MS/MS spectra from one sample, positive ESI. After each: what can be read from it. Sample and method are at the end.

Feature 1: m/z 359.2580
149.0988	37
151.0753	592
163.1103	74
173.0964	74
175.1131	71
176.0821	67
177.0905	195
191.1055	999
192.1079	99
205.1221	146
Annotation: Fragments: 191.1055 C12H15O2+, 151.0753 C9H11O2+. The ion is C23H35O3+. Confidence 0.98. Retention 421 s.

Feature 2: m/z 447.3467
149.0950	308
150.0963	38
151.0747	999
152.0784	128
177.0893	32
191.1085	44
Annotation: Main product ions: 151.0747 C9H11O2+, 149.0950 C10H13O+. The ion is C28H47O4+. Confidence 0.92. Retention 423 s.
Structure candidates for C28H46O4 [M+H]+, most likely first: 13'-Carboxy-gamma-tocopherol, Cc1c(O)cc2c(c1C)OC(C)(CCCC(C)CCCC(C)CCCC(C)C(=O)O)CC2, p=45% | COc1cc(C)c2c(c1)CCC(C)(CCCC(C)CCCC(C)CCCC(C)C(=O)O)O2, p=5% | not listed, p=50%

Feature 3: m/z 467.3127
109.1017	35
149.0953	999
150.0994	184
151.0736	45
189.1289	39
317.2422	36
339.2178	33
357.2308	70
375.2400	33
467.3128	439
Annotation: No confident match or formula. Retention 431 s.

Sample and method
Source: Mus musculus
Instrument: impact
Preparation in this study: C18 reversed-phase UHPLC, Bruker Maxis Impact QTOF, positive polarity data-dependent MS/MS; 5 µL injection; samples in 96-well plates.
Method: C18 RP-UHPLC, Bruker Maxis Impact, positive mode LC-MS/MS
